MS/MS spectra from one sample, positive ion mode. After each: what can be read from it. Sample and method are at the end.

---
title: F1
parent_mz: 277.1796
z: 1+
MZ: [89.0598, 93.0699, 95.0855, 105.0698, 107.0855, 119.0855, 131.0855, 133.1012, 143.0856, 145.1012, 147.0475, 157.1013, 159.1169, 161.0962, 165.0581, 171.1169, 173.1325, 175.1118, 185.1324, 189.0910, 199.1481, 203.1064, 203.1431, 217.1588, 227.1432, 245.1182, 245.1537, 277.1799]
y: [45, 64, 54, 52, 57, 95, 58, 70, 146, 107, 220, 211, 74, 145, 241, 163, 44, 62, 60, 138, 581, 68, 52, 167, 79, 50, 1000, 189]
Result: The ion is C17H25O3+. Observed at 612 s.
Peaks: 93.0699: C7H9+ | 95.0855: C7H11+ | 105.0698: C8H9+ | 107.0855: C8H11+ | 119.0855: C9H11+ | 131.0855: C10H11+ | 133.1012: C10H13+ | 143.0856: C11H11+ | 145.1012: C11H13+ | 157.1013: C12H13+ | 159.1169: C12H15+ | 161.0962: C11H13O+ | 171.1169: C13H15+ | 173.1325: C13H17+ | 175.1118: C12H15O+ | 185.1324: C14H17+ | 189.0910: C12H13O2+ | 199.1481: C15H19+ | 203.1064: C13H15O2+ | 203.1431: C14H19O+ | 217.1588: C15H21O+ | 227.1432: C16H19O+ | 245.1537: C16H21O2+ | 277.1799: C17H25O3+ precursor

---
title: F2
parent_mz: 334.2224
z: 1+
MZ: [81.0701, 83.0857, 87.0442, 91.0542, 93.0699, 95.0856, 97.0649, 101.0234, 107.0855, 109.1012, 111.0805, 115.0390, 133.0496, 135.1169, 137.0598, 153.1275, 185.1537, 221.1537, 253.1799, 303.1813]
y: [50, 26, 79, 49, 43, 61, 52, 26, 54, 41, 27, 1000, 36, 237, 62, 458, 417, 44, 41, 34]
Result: The ion is C16H32NO6+. Class: Fatty Acyls. Observed at 612 s.
Peaks: 81.0701: C6H9+ | 87.0442: C4H7O2+ | 91.0542: C7H7+ | 93.0699: C7H9+ | 95.0856: C7H11+ | 97.0649: C6H9O+ | 107.0855: C8H11+ | 109.1012: C8H13+ | 115.0390: C5H7O3+ | 135.1169: C10H15+ | 137.0598: C8H9O2+ | 153.1275: C10H17O+ | 185.1537: C11H21O2+ | 221.1537: C14H21O2+ | 253.1799: C15H25O3+

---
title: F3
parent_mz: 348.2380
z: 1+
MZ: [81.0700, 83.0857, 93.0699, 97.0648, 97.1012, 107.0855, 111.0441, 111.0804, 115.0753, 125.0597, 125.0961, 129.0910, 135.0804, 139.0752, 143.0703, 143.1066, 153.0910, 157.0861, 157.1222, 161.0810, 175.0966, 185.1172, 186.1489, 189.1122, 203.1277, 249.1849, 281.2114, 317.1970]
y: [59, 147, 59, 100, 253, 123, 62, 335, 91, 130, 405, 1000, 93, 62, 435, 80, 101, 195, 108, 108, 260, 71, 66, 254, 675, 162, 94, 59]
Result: The ion is C17H34NO6+. Observed at 613 s.
Peaks: 81.0700: C6H9+ | 83.0857: C6H11+ | 93.0699: C7H9+ | 97.0648: C6H9O+ | 97.1012: C7H13+ | 107.0855: C8H11+ | 111.0441: C6H7O2+ | 111.0804: C7H11O+ | 115.0753: C6H11O2+ | 125.0597: C7H9O2+ | 125.0961: C8H13O+ | 129.0910: C7H13O2+ | 135.0804: C9H11O+ | 139.0752: C8H11O2+ | 143.0703: C7H11O3+ | 143.1066: C8H15O2+ | 153.0910: C9H13O2+ | 157.0861: C8H13O3+ | 157.1222: C9H17O2+ | 161.0810: C7H13O4+ | 175.0966: C8H15O4+ | 185.1172: C10H17O3+ | 186.1489: C10H20NO2+ | 189.1122: C9H17O4+ | 203.1277: C10H19O4+ | 249.1849: C16H25O2+ | 317.1970: C16H29O6+

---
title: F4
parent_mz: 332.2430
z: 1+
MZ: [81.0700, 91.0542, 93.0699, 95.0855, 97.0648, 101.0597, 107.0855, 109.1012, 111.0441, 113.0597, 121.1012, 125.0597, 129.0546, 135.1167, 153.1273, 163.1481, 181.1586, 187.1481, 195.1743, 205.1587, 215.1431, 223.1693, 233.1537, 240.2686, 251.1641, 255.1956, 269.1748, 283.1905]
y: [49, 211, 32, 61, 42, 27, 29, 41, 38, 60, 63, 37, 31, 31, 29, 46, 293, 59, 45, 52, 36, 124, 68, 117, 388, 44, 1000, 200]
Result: The ion is C17H34NO5+. Observed at 614 s.
Peaks: 81.0700: C6H9+ | 91.0542: C7H7+ | 95.0855: C7H11+ | 97.0648: C6H9O+ | 109.1012: C8H13+ | 113.0597: C6H9O2+ | 121.1012: C9H13+ | 163.1481: C12H19+ | 181.1586: C12H21O+ | 187.1481: C14H19+ | 195.1743: C13H23O+ | 205.1587: C14H21O+ | 223.1693: C14H23O2+ | 233.1537: C15H21O2+ | 251.1641: C15H23O3+ | 255.1956: C15H27O3+ | 269.1748: C15H25O4+ | 283.1905: C16H27O4+

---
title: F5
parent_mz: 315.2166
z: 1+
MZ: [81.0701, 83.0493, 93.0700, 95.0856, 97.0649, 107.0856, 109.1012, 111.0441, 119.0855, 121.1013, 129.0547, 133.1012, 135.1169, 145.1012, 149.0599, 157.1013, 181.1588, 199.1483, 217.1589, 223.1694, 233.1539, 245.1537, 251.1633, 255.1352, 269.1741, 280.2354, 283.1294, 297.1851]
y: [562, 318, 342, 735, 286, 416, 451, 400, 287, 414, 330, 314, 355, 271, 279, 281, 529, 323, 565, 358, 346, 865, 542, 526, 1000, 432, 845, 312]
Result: The ion is C17H31O5+. Observed at 616 s.
Peaks: 81.0701: C6H9+ | 83.0493: C5H7O+ | 93.0700: C7H9+ | 95.0856: C7H11+ | 97.0649: C6H9O+ | 107.0856: C8H11+ | 109.1012: C8H13+ | 111.0441: C6H7O2+ | 119.0855: C9H11+ | 121.1013: C9H13+ | 129.0547: C6H9O3+ | 133.1012: C10H13+ | 135.1169: C10H15+ | 145.1012: C11H13+ | 149.0599: C9H9O2+ | 157.1013: C12H13+ | 181.1588: C12H21O+ | 199.1483: C15H19+ | 217.1589: C15H21O+ | 223.1694: C14H23O2+ | 233.1539: C15H21O2+ | 245.1537: C16H21O2+ | 251.1633: C15H23O3+ | 269.1741: C15H25O4+

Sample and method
Instrument: Q Exactive
Study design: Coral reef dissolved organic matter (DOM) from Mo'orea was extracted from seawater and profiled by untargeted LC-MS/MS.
Run type: standard
Method: Q Exactive LC-MS/MS, PPL extract
Study: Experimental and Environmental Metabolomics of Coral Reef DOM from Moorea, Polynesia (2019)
